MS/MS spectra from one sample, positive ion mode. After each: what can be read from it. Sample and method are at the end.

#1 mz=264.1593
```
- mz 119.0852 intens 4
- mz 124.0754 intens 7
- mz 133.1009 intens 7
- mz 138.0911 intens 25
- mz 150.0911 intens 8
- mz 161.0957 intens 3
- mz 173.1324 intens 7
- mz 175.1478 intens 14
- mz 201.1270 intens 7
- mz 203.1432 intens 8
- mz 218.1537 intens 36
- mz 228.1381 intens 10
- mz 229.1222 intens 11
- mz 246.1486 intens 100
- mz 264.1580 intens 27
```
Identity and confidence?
C15H22NO3+; most likely C15H21NO3 as [M+H]+. No structure assigned. tR 10.4 min.
Assigned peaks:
264.1580 = C15H22NO3+ (precursor)
246.1486 = C15H20NO2+ (loss of H2O)
229.1222 = C15H17O2+ (loss of H2O + NH3)
228.1381 = C15H18NO+ (loss of 2 H2O)
218.1537 = C14H20NO+ (loss of CH2O2)
203.1432 = C14H19O+ (loss of CH3NO2)
201.1270 = C14H17O+ (loss of CH5NO2)
175.1478 = C13H19+ (loss of C2H3NO3)
173.1324 = C13H17+ (loss of C2H5NO3)
150.0911 = C9H12NO+
138.0911 = C8H12NO+
133.1009 = C10H13+
124.0754 = C7H10NO+
119.0852 = C9H11+

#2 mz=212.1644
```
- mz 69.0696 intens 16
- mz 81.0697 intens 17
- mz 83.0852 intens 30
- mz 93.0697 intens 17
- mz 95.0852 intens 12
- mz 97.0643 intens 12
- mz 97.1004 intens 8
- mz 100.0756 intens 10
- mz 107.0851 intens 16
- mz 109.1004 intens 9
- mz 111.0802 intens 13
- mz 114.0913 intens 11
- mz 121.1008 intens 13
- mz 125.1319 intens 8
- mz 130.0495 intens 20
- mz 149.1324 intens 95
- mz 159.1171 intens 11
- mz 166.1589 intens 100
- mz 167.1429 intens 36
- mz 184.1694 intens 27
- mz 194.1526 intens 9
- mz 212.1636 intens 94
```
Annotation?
Ion formula C12H22NO2+; adduct and structure open. tR 10.4 min.
Assigned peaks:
212.1636 = C12H22NO2+ (precursor)
184.1694 = C11H22NO+ (loss of CO)
167.1429 = C11H19O+ (loss of CH3NO)
166.1589 = C11H20N+ (loss of CH2O2)
159.1171 = C12H15+ (loss of 2 H2O + NH3)
149.1324 = C11H17+ (loss of CH5NO2)
125.1319 = C9H17+ (loss of C3H5NO2)
121.1008 = C9H13+ (loss of C3H9NO2)
114.0913 = C6H12NO+ (loss of C6H10O)
111.0802 = C7H11O+
109.1004 = C8H13+
107.0851 = C8H11+
100.0756 = C5H10NO+
97.1004 = C7H13+
97.0643 = C6H9O+
95.0852 = C7H11+
93.0697 = C7H9+
83.0852 = C6H11+
81.0697 = C6H9+
69.0696 = C5H9+

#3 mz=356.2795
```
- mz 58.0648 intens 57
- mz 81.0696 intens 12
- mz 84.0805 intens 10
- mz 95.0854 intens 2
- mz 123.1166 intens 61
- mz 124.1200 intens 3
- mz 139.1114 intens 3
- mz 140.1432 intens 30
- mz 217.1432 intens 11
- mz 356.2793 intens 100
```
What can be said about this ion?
Ion formula C20H38NO4+; adduct and structure open. tR 10.6 min.
Assigned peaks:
356.2793 = C20H38NO4+ (precursor)
217.1432 = C11H21O4+
140.1432 = C9H18N+
139.1114 = C9H15O+
123.1166 = C9H15+
84.0805 = C5H10N+
81.0696 = C6H9+
58.0648 = C3H8N+

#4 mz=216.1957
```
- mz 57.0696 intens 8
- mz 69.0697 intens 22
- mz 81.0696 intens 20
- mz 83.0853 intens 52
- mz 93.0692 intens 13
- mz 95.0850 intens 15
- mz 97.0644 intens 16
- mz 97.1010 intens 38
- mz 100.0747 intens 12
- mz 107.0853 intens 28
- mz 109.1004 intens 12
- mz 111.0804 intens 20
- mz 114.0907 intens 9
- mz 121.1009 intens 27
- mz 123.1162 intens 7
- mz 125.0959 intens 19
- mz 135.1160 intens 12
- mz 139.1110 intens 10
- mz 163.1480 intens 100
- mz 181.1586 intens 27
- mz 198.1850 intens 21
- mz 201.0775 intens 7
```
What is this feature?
Ion formula C12H26NO2+; adduct and structure open. tR 10.7 min.
Assigned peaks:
198.1850 = C12H24NO+ (loss of H2O)
181.1586 = C12H21O+ (loss of H2O + NH3)
163.1480 = C12H19+ (loss of 2 H2O + NH3)
139.1110 = C9H15O+ (loss of C3H11NO)
135.1160 = C10H15+ (loss of C2H11NO2)
123.1162 = C9H15+ (loss of C3H11NO2)
121.1009 = C9H13+ (loss of C3H13NO2)
114.0907 = C6H12NO+
111.0804 = C7H11O+
109.1004 = C8H13+
107.0853 = C8H11+
100.0747 = C5H10NO+
97.1010 = C7H13+
97.0644 = C6H9O+
95.0850 = C7H11+
93.0692 = C7H9+
83.0853 = C6H11+
81.0696 = C6H9+
69.0697 = C5H9+
57.0696 = C4H9+

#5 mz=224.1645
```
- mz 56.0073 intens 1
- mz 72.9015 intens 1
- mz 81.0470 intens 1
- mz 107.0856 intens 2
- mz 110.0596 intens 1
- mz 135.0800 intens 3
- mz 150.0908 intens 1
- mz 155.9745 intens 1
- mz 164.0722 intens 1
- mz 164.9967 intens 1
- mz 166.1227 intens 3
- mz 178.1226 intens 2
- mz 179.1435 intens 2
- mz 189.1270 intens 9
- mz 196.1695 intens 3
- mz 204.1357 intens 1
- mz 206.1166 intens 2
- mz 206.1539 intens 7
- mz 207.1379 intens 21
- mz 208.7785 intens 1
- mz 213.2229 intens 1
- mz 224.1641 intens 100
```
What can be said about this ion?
Ion formula C13H22NO2+; adduct and structure open. tR 10.8 min.
Assigned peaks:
224.1641 = C13H22NO2+ (precursor)
207.1379 = C13H19O2+ (loss of NH3)
206.1539 = C13H20NO+ (loss of H2O)
196.1695 = C12H22NO+ (loss of CO)
189.1270 = C13H17O+ (loss of H2O + NH3)
179.1435 = C12H19O+ (loss of CH3NO)
178.1226 = C11H16NO+ (loss of C2H6O)
166.1227 = C10H16NO+ (loss of C3H6O)
150.0908 = C9H12NO+ (loss of C4H10O)
135.0800 = C9H11O+ (loss of C4H11NO)
110.0596 = C6H8NO+
107.0856 = C8H11+

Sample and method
Source given for the study: environmental samples
Instrument: Q Exactive
Preparation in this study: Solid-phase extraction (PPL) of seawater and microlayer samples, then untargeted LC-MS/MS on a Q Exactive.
Sample metadata: material: filter; setting: seaspray mesocosm; extract: solid-phase extraction (PPL)
Study: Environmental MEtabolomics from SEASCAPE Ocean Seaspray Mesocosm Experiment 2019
